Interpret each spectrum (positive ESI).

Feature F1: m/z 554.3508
- 69.0703 (0.02)
- 81.0701 (0.04)
- 95.0857 (0.06) C7H11+
- 109.1012 (0.06) C8H13+
- 126.0221 (0.67) C2H8NO3S+
- 151.0755 (1.00) C9H11O2+
- 175.1126 (0.09) C12H15O+
- 177.0914 (0.04)
- 189.1279 (0.10) C13H17O+
- 191.1068 (0.25) C12H15O2+
- 205.1222 (0.08) C13H17O2+
- 404.2812 (0.03)
- 411.3282 (0.07)
- 429.3368 (0.04) C28H45O3+
ID: Ion C30H52NO6S+, likely [M+H]+ of C30H51NO6S; structure open. Likely class: Prenol lipids. Confidence 0.95. RT = 400 s.
Chance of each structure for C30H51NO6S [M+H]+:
- Cc1c(O)cc2c(c1C)OC(C)(CCCC(C)CCCC(C)CCCC(C)C(=O)NCCS(=O)(=O)O)CC2 (in silico) 0.20
- something else 0.80

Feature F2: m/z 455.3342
- 115.0367 (0.34) C3H8NaO3+
- 363.2876 (0.02)
- 455.3348 (1.00) C24H48NaO6+ (precursor)
ID: Ion C24H48NaO6+, likely [M+Na]+ of C24H48O6; structure open. Confidence 0.93. RT = 420 s

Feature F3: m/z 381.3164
- 81.0701 (0.43) C6H9+
- 95.0856 (1.00) C7H11+
- 107.0857 (0.43) C8H11+
- 121.1009 (0.43) C9H13+
- 135.1168 (0.57) C10H15+
- 139.1119 (0.41) C9H15O+
- 149.1329 (0.70) C11H17+
- 161.1327 (0.45) C12H17+
- 163.1486 (0.38) C12H19+
- 175.1481 (0.36) C13H19+
- 219.1751 (0.30) C15H23O+
- 245.1901 (0.33) C17H25O+
- 363.3061 (0.37) C27H39+ (H2O lost)
- 381.3165 (1.00) C27H41O+ (precursor)
ID: Ion formula C27H41O+; adduct and structure open. Confidence 0.99. RT = 433 s

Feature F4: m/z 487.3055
- 81.0701 (0.11) C6H9+
- 93.0701 (0.06) C7H9+
- 95.0856 (0.15) C7H11+
- 107.0856 (0.07) C8H11+
- 109.1013 (0.09) C8H13+
- 121.1013 (0.06) C9H13+
- 123.1169 (0.08) C9H15+
- 135.1169 (0.06) C10H15+
- 151.0755 (0.05) C9H11O2+
- 195.1016 (0.05) C11H15O3+
- 197.0810 (1.00) C10H13O4+
- 198.0845 (0.07)
- 231.1015 (0.07) C14H15O3+
- 237.1118 (0.09) C13H17O4+
ID: Ion formula C29H43O6+; adduct and structure open. Likely class: Prenol lipids. Confidence 1.00. RT = 461 s

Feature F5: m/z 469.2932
- 57.0341 (0.05) C3H5O+
- 57.0704 (0.05) C4H9+
- 69.0703 (0.05) C5H9+
- 71.0859 (0.05) C5H11+
- 81.0698 (0.03)
- 83.0858 (0.06) C6H11+
- 95.0856 (0.04) C7H11+
- 97.1013 (0.08) C7H13+
- 98.9842 (0.48) H4O4P+
- 111.1170 (0.04)
- 155.0106 (1.00) C3H8O5P+
- 173.0210 (0.15) C3H10O6P+
- 229.0478 (0.13) C6H14O7P+
ID: [M+H]+ of LPG O-16:1, C22H45O8P. Confidence 0.93. RT = 397 s

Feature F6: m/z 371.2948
- 81.0701 (0.30) C6H9+
- 95.0856 (0.29) C7H11+
- 107.0856 (0.27) C8H11+
- 109.1013 (0.29) C8H13+
- 121.1013 (0.22) C9H13+
- 133.1013 (0.19) C10H13+
- 135.1169 (0.33) C10H15+
- 147.1170 (0.24) C11H15+
- 149.1326 (0.26) C11H17+
- 161.1327 (0.25) C12H17+
- 175.1481 (0.21) C13H19+
- 215.1795 (0.25) C16H23+
- 235.1693 (0.19) C15H23O2+
- 371.2952 (1.00) C25H39O2+ (precursor)
ID: Ion formula C25H39O2+; adduct and structure open. Likely class: Steroids and steroid derivatives. Confidence 1.00. RT = 401 s

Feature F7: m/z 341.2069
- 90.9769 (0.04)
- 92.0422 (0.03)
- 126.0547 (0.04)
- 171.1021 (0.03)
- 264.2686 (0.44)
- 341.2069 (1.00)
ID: No annotation. RT = 407 s

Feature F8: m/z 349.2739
- 62.0604 (0.05)
- 69.0702 (0.04) C5H9+
- 81.0700 (0.06) C6H9+
- 93.0699 (0.02)
- 95.0855 (0.06) C7H11+
- 109.0647 (0.02)
- 121.1012 (0.05) C9H13+
- 123.0804 (0.20) C8H11O+
- 179.1432 (0.74) C12H19O+
- 180.1466 (0.04)
- 193.1585 (0.02)
- 293.2109 (0.10) C18H29O3+ (C4H8 lost)
- 331.2632 (0.05) C22H35O2+ (H2O lost)
- 349.2741 (1.00) C22H37O3+ (precursor)
ID: Ion C22H37O3+, likely [M+H]+ of C22H36O3; structure open. Confidence 0.79. RT = 418 s.
Chance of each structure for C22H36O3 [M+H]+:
- 12,15-Epoxy-13,14-dimethyleicosa-10,12,14-trienoic acid, CCCCCc1oc(C=CCCCCCCCCC(=O)O)c(C)c1C 0.38
- something else 0.62

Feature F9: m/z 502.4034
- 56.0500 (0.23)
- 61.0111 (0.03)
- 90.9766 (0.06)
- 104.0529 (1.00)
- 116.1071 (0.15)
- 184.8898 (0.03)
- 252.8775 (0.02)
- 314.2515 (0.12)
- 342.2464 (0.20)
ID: Not annotated. RT = 479 s

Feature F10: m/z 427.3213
- 81.0701 (0.05) C6H9+
- 95.0857 (0.09) C7H11+
- 107.0857 (0.05) C8H11+
- 109.1013 (0.09) C8H13+
- 121.1014 (0.05) C9H13+
- 123.1169 (0.04)
- 133.1013 (0.05) C10H13+
- 135.1169 (0.09) C10H15+
- 149.0964 (0.22) C10H13O+
- 151.0756 (1.00) C9H11O2+
- 152.0788 (0.05)
- 165.0911 (0.05) C10H13O2+
- 191.1069 (0.22) C12H15O2+
- 203.1793 (0.04)
ID: Ion formula C28H43O3+; adduct and structure open. Likely class: Prenol lipids. Confidence 1.00. RT = 413 s

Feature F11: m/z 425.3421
- 95.0856 (0.54) C7H11+
- 107.0856 (0.40) C8H11+
- 109.1013 (0.40) C8H13+
- 119.0856 (0.39) C9H11+
- 121.1014 (0.41) C9H13+
- 133.1013 (0.38) C10H13+
- 147.1168 (0.38) C11H15+
- 149.1328 (0.37) C11H17+
- 161.1326 (0.60) C12H17+
- 175.1483 (0.43) C13H19+
- 187.1482 (0.45) C14H19+
- 205.1590 (1.00) C14H21O+
- 371.2945 (0.57) C25H39O2+ (C4H6 lost)
- 372.2983 (0.40)
ID: Ion formula C29H45O2+; adduct and structure open. Confidence 1.00. RT = 403 s

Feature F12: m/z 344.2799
- 55.0549 (0.05) C4H7+
- 69.0702 (0.10) C5H9+
- 76.0396 (1.00) C2H6NO2+
- 81.0700 (0.11) C6H9+
- 83.0857 (0.10) C6H11+
- 95.0856 (0.10) C7H11+
- 97.1013 (0.14) C7H13+
- 109.1011 (0.06) C8H13+
- 111.1169 (0.05) C8H15+
- 121.1012 (0.12) C9H13+
- 135.1169 (0.08) C10H15+
- 233.2258 (0.07) C17H29+
- 251.2369 (0.05) C17H31O+ (C2H7NO3 lost)
- 326.2692 (0.20) C19H36NO3+ (H2O lost)
ID: Ion formula C19H38NO4+; adduct and structure open. Likely class: Carboxylic acids and derivatives. Confidence 1.00. RT = 403 s

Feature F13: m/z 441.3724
- 81.0701 (0.34) C6H9+
- 90.9766 (0.29)
- 95.0855 (1.00) C7H11+
- 107.0857 (0.52) C8H11+
- 109.1012 (0.59) C8H13+
- 119.0859 (0.31) C9H11+
- 121.1012 (0.45) C9H13+
- 133.1012 (0.38) C10H13+
- 135.1169 (0.62) C10H15+
- 147.1166 (0.32) C11H15+
- 149.1326 (0.50) C11H17+
- 159.1172 (0.29) C12H15+
- 161.1326 (0.35) C12H17+
- 203.1792 (0.29) C15H23+
ID: Ion C30H49O2+, likely [M+H]+ of C30H48O2; structure open. Likely class: Prenol lipids. Confidence 0.81. RT = 406 s.
Chance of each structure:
- Soyaspongenol C, CC1(C)C=CC2(C)CCC3(C)C(=CCC4C5(C)CCC(O)C(C)(CO)C5CCC43C)C2C1 as [M+H]+ 0.29
- soyasapogenol B, CC1(C)CC(O)C2(C)CCC3(C)C(=CCC4C5(C)CCC(O)C(C)(CO)C5CCC43C)C2C1 as [M+H-H2O]+ 0.08
- CC1C(=O)CCC2C1(C)CCC1C2(C)CCC2(C)C3CC(C)(CO)CCC3(CO)CCC12C as [M+H-H2O]+ 0.03
- something else 0.60

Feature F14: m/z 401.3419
- 69.0703 (0.08) C5H9+
- 81.0701 (0.08) C6H9+
- 90.9767 (0.08)
- 95.0859 (0.07) C7H11+
- 97.0648 (0.90) C6H9O+
- 107.0856 (0.08) C8H11+
- 109.0649 (1.00) C7H9O+
- 109.1012 (0.06) C8H13+
- 121.1014 (0.05) C9H13+
- 129.9879 (0.32)
- 135.1171 (0.06) C10H15+
- 184.8894 (0.17)
- 383.3297 (0.25) C27H43O+ (H2O lost)
- 401.3414 (0.57) C27H45O2+ (precursor)
ID: Ion C27H45O2+, likely [M+H]+ of C27H44O2; structure open. Likely class: Steroids and steroid derivatives. Confidence 0.96. RT = 474 s.
Chance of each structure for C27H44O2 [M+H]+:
- CC(C)CC(O)CC(C)C1CCC2C3CCC4=CC(=O)CCC4(C)C3CCC12C 0.18
- 3-oxocholest-4-en-26-ol, CC(CO)CCCC(C)C1CCC2C3CCC4=CC(=O)CCC4(C)C3CCC12C 0.16
- 25-Hydroxycholest-4-en-3-one, CC(CCCC(C)(C)O)C1CCC2C3CCC4=CC(=O)CCC4(C)C3CCC12C 0.07
- CC(C)CCC(O)C(C)C1CCC2C3CCC4=CC(=O)CCC4(C)C3CCC12C 0.05
- CC(C)C(O)CCC(C)C1CCC2C3CCC4=CC(=O)CCC4(C)C3CCC12C (in silico) 0.03
- something else 0.51

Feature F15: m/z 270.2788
- 57.0704 (0.13) C4H9+
- 71.0859 (0.15) C5H11+
- 84.8671 (0.01)
- 140.8900 (0.02)
- 158.1543 (0.18) C9H20NO+
- 184.8886 (0.07)
- 204.7713 (0.02)
- 228.2324 (0.03) C14H30NO+ (C3H6 lost)
- 270.2790 (1.00) C17H36NO+ (precursor)
ID: Ion C17H36NO+, likely [M+H]+ of C17H35NO; structure open. Confidence 0.95. RT = 469 s.
Chance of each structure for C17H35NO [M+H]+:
- N,N-bis(2-ethylhexyl)formamide, CCCCC(CC)CN(C=O)CC(CC)CCCC 0.28
- N,N-dioctylformamide, CCCCCCCCN(C=O)CCCCCCCC 0.06
- N-octylnonanamide, CCCCCCCCNC(=O)CCCCCCCC 0.04
- something else 0.62

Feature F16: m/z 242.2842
- 57.0704 (0.35) C4H9+
- 71.0860 (0.31) C5H11+
- 85.1014 (0.14) C6H13+
- 91.9242 (0.02)
- 95.0859 (0.02)
- 106.9506 (0.03)
- 162.1512 (0.02)
- 167.1090 (0.04)
- 168.8251 (0.02)
- 192.9175 (0.02)
- 242.2846 (1.00) C16H36N+ (precursor)
ID: Ion formula C16H36N+; adduct and structure open. Likely class: Organonitrogen compounds. Confidence 1.00. RT = 413 s

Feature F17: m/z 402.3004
- 69.0704 (0.06) C5H9+
- 90.9767 (0.13)
- 129.9877 (0.21)
- 133.0652 (0.04) C9H9O+
- 188.1072 (0.13) C12H14NO+
- 202.1229 (0.06) C13H16NO+
- 213.1158 (0.04)
- 228.1385 (0.20) C15H18NO+
- 278.1751 (1.00) C16H24NO3+
- 334.2384 (0.19) C20H32NO3+ (C5H8 lost)
- 346.2390 (0.14) C21H32NO3+ (C4H8 lost)
- 372.1819 (0.04)
- 373.1923 (0.04)
- 387.2070 (0.05)
ID: Ion C25H40NO3+, likely [M+H]+ of C25H39NO3; structure open. Confidence 0.94. RT = 450 s.
Chance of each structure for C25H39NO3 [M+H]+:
- CCCCCC1=C(NCC(C)C)C(O)=C(CC=C(C)CCC=C(C)C)C(=O)C1=O 0.42
- CCCCCC1=C(NCCCC)C(O)=C(CC=C(C)CCC=C(C)C)C(=O)C1=O 0.25
- CCCCCc1cc(O)c(CC=C(C)CCC=C(C)C)c(O)c1C(=O)NC(C)C 0.05
- something else 0.28

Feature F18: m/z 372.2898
- 62.0605 (1.00) C2H8NO+
- 67.0546 (0.21) C5H7+
- 79.0545 (0.19) C6H7+
- 81.0701 (0.21) C6H9+
- 91.0543 (0.25) C7H7+
- 93.0699 (0.27) C7H9+
- 95.0856 (0.17) C7H11+
- 105.0700 (0.19) C8H9+
- 107.0855 (0.15) C8H11+
- 119.0856 (0.18) C9H11+
- 121.1012 (0.12) C9H13+
- 131.0857 (0.22) C10H11+
- 133.1013 (0.14) C10H13+
- 145.1014 (0.18) C11H13+
ID: NAE 22:6, C24H37NO2, [M+H]+; N-acylethanolamine by its class-specific fragments. The chain is known only by its carbons and double bonds. RT = 416 s

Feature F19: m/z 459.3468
- 69.0702 (0.09) C5H9+
- 81.0701 (0.10) C6H9+
- 83.0857 (0.07) C6H11+
- 95.0855 (0.10) C7H11+
- 109.1013 (0.07) C8H13+
- 149.0963 (0.12) C10H13O+
- 163.1120 (0.07) C11H15O+
- 165.0912 (1.00) C10H13O2+
- 166.0945 (0.06)
- 177.0912 (0.09) C11H13O2+
- 191.1067 (0.08) C12H15O2+
- 199.1118 (0.06) C14H15O+
- 205.1225 (0.15) C13H17O2+
- 441.3367 (0.10) C29H45O3+ (H2O lost)
ID: Ion formula C29H47O4+; adduct and structure open. Likely class: Prenol lipids. Confidence 1.00. RT = 470 s

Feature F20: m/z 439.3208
- 95.0858 (0.34) C7H11+
- 107.0857 (0.34) C8H11+
- 109.1012 (0.25) C8H13+
- 111.0806 (0.80) C7H11O+
- 121.1016 (0.24) C9H13+
- 123.0805 (1.00) C8H11O+
- 133.1012 (0.31) C10H13+
- 145.1011 (0.24) C11H13+
- 161.1329 (0.27) C12H17+
- 173.1330 (0.24) C13H17+
- 187.1482 (0.26) C14H19+
- 289.1474 (0.35)
- 421.3108 (0.41) C29H41O2+ (H2O lost)
- 439.3214 (0.46) C29H43O3+ (precursor)
ID: Ion formula C29H43O3+; adduct and structure open. Confidence 1.00. RT = 409 s

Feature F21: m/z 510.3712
- 81.0700 (0.09) C6H9+
- 83.0858 (0.04) C6H11+
- 90.9768 (0.20)
- 95.0856 (0.10) C7H11+
- 109.1013 (0.09) C8H13+
- 121.1008 (0.04) C9H13+
- 135.1169 (0.10) C10H15+
- 142.0266 (1.00) C2H9NO4P+
- 147.1172 (0.17) C11H15+
- 149.0966 (0.08)
- 149.1326 (0.05) C11H17+
- 158.9639 (0.04)
- 161.1326 (0.10) C12H17+
- 369.3523 (0.25) C27H45+
ID: [M+H]+ of C29H52NO4P; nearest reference CC(C)CCCC(C)C1CCC2C3CC=C4CC(OP(=O)(O)OCCN)CCC4(C)C3CCC12C, or a close isomer. RT = 448 s

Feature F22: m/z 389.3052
- 81.0700 (0.25) C6H9+
- 95.0856 (0.27) C7H11+
- 107.0857 (0.19) C8H11+
- 109.1013 (0.24) C8H13+
- 121.1014 (0.19) C9H13+
- 135.1170 (0.31) C10H15+
- 147.1169 (0.21) C11H15+
- 149.1328 (0.21) C11H17+
- 161.1330 (0.23) C12H17+
- 175.1481 (0.23) C13H19+
- 215.1797 (0.23) C16H23+
- 321.2590 (0.19) C24H33+ (CH8O3 lost)
- 339.2684 (0.22) C24H35O+ (CH6O2 lost)
- 371.2950 (1.00) C25H39O2+ (H2O lost)
ID: Ion formula C25H41O3+; adduct and structure open. Likely class: Steroids and steroid derivatives. Confidence 1.00. RT = 403 s.
Chance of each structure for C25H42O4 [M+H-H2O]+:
- Methyl Deoxycholate, COC(=O)CCC(C)C1CCC2C3CCC4CC(O)CCC4(C)C3CC(O)C12C 0.23
- COC1CCC2(C)C(CCC3C2CC(O)C2(C)C(C(C)CCC(=O)O)CCC32)C1 0.03
- something else 0.74

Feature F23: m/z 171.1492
- 55.0549 (0.08) C4H7+
- 62.9821 (0.03)
- 72.0447 (0.54) C3H6NO+ (C6H13N lost)
- 83.0858 (0.11) C6H11+ (C3H8N2O lost)
- 88.9527 (0.17)
- 89.0710 (0.71) C3H9N2O+ (C6H10 lost)
- 100.1121 (0.33) C6H14N+ (C3H5NO lost)
- 106.9633 (0.03)
- 130.0612 (0.15)
- 148.9772 (0.03)
- 171.1494 (1.00) C9H19N2O+ (precursor)
ID: Ion C9H19N2O+, likely [M+H]+ of C9H18N2O; structure open. Confidence 0.94. RT = 486 s

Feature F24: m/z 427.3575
- 81.0700 (0.39) C6H9+
- 95.0855 (0.76) C7H11+
- 107.0855 (0.39) C8H11+
- 109.1013 (0.86) C8H13+
- 119.0857 (0.32) C9H11+
- 121.1014 (0.55) C9H13+
- 133.1012 (0.38) C10H13+
- 135.0806 (1.00) C9H11O+
- 135.1168 (0.41) C10H15+
- 149.0963 (0.52) C10H13O+
- 175.1486 (0.39) C13H19+
- 177.1637 (0.73) C13H21+
- 189.1640 (0.36) C14H21+
- 203.1803 (0.30) C15H23+
ID: The ion is best explained as C29H47O2+. RT = 434 s

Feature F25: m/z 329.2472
- 67.0545 (0.25) C5H7+
- 81.0701 (0.29) C6H9+
- 93.0699 (0.37) C7H9+
- 95.0856 (0.25) C7H11+
- 107.0858 (0.28) C8H11+
- 109.1014 (0.25) C8H13+
- 119.0858 (0.28) C9H11+
- 121.1013 (0.34) C9H13+
- 131.0855 (0.20) C10H11+
- 133.1011 (0.31) C10H13+
- 135.1170 (0.21) C10H15+
- 145.1014 (0.23) C11H13+
- 173.1326 (0.22) C13H17+
- 329.2475 (1.00) C22H33O2+ (precursor)
ID: Ion formula C22H33O2+; adduct and structure open. Likely class: Fatty Acyls. Confidence 1.00. RT = 462 s

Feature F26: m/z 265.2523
- 55.0548 (0.26) C4H7+
- 67.0546 (0.27) C5H7+
- 69.0702 (0.70) C5H9+
- 81.0701 (0.64) C6H9+
- 83.0857 (0.62) C6H11+
- 93.0700 (0.25) C7H9+
- 95.0856 (0.75) C7H11+
- 97.1013 (0.54) C7H13+
- 109.1013 (0.44) C8H13+
- 121.1013 (0.50) C9H13+
- 135.1169 (0.52) C10H15+
- 149.1327 (0.33) C11H17+
- 247.2422 (0.56) C18H31+ (H2O lost)
- 265.2526 (1.00) C18H33O+ (precursor)
ID: Ion formula C18H33O+; adduct and structure open. Likely class: Fatty Acyls. Confidence 1.00. RT = 416 s

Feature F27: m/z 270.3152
- 57.0704 (0.31) C4H9+
- 71.0859 (0.32) C5H11+
- 85.1013 (0.21) C6H13+
- 85.8810 (0.02)
- 135.0036 (0.04)
- 140.0685 (0.05)
- 214.1595 (0.03)
- 233.9180 (0.03)
- 261.8225 (0.03)
- 270.3152 (1.00) C18H40N+ (precursor)
ID: Ion formula C18H40N+; adduct and structure open. Likely class: Organonitrogen compounds. Confidence 1.00. RT = 429 s

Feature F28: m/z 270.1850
- 57.0340 (0.36) C3H5O+
- 57.0705 (0.05) C4H9+
- 67.0552 (0.03)
- 121.1016 (0.03)
- 135.1175 (0.03)
- 140.0680 (0.04)
- 212.1432 (0.15) C15H18N+ (C3H6O lost)
- 214.1593 (1.00) C15H20N+ (C3H4O lost)
- 215.1624 (0.05)
- 218.1254 (0.16)
- 221.1556 (0.04)
- 227.1302 (0.14) C15H17NO+•
- 236.1354 (0.19)
- 270.1854 (0.30) C18H24NO+ (precursor)
ID: Ion C18H24NO+, likely [M+H]+ of C18H23NO; structure open. Confidence 0.92. RT = 411 s

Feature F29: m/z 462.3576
- 81.0702 (0.05) C6H9+
- 95.0857 (0.06) C7H11+
- 107.0858 (0.05) C8H11+
- 109.1011 (0.09) C8H13+
- 127.1120 (0.05) C8H15O+
- 133.1015 (0.04) C10H13+
- 135.1169 (0.12) C10H15+
- 151.0755 (1.00) C9H11O2+
- 152.0790 (0.04)
- 153.1277 (0.05) C10H17O+
- 165.0912 (0.06) C10H13O2+
- 191.1064 (0.23) C12H15O2+
- 203.1800 (0.06) C15H23+
- 409.3095 (0.05) C28H41O2+ (2 H2O + NH3 lost)
ID: Ion C28H48NO4+, likely [M+NH4]+ of C28H44O4; structure open. Likely class: Prenol lipids. Confidence 0.98. RT = 412 s

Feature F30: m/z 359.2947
- 81.0701 (0.68) C6H9+
- 93.0700 (0.27) C7H9+
- 95.0856 (0.91) C7H11+
- 107.0857 (0.42) C8H11+
- 109.1013 (0.54) C8H13+
- 121.1013 (0.61) C9H13+
- 123.1169 (0.24) C9H15+
- 135.1170 (1.00) C10H15+
- 149.1327 (0.82) C11H17+
- 163.1484 (0.42) C12H19+
- 177.1276 (0.21) C12H17O+
- 177.1640 (0.25) C13H21+
- 195.1383 (0.31) C12H19O2+
- 359.2952 (0.83) C24H39O2+ (precursor)
ID: C24H40O3, seen as [M+H-H2O]+. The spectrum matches Lithocholic acid, CC(CCC(=O)O)C1CCC2C3CCC4CC(O)CCC4(C)C3CCC12C (MSI level 2). Belongs to Lipids and lipid-like molecules > Steroids and steroid derivatives. RT = 401 s

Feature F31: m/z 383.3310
- 81.0701 (0.29) C6H9+
- 95.0857 (0.47) C7H11+
- 107.0857 (0.34) C8H11+
- 109.1012 (0.17) C8H13+
- 121.1014 (0.27) C9H13+
- 135.1168 (0.20) C10H15+
- 149.1326 (0.25) C11H17+
- 161.1325 (0.25) C12H17+
- 163.1483 (1.00) C12H19+
- 175.1484 (0.30) C13H19+
- 177.1638 (0.22) C13H21+
- 215.1798 (0.21) C16H23+
- 365.3202 (0.32) C27H41+ (H2O lost)
- 383.3321 (0.46) C27H43O+ (precursor)
ID: Ion formula C27H43O+; adduct and structure open. Likely class: Steroids and steroid derivatives. Confidence 1.00. RT = 421 s

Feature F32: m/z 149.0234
- 56.0498 (0.04)
- 67.9353 (0.04)
- 93.0699 (0.10)
- 104.0526 (0.05)
- 105.0336 (0.26) C7H5O+ (CO2 lost)
- 121.0287 (0.24) C7H5O2+ (CO lost)
- 121.1013 (0.08)
- 123.9642 (0.08)
- 149.0234 (1.00) C8H5O3+ (precursor)
ID: Ion formula C8H5O3+; adduct and structure open. Confidence 0.97. RT = 405 s

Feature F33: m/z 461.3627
- 69.0703 (0.04) C5H9+
- 81.0701 (0.13) C6H9+
- 95.0858 (0.09) C7H11+
- 109.1014 (0.08) C8H13+
- 123.1169 (0.05) C9H15+
- 149.0964 (0.10) C10H13O+
- 151.0758 (0.04) C9H11O2+
- 163.1120 (0.07) C11H15O+
- 165.0912 (1.00) C10H13O2+
- 166.0947 (0.05)
- 177.0914 (0.05) C11H13O2+
- 191.1067 (0.08) C12H15O2+
- 205.1222 (0.11) C13H17O2+
- 443.3533 (0.05) C29H47O3+ (H2O lost)
ID: Ion formula C29H49O4+; adduct and structure open. Likely class: Prenol lipids. Confidence 1.00. RT = 425 s
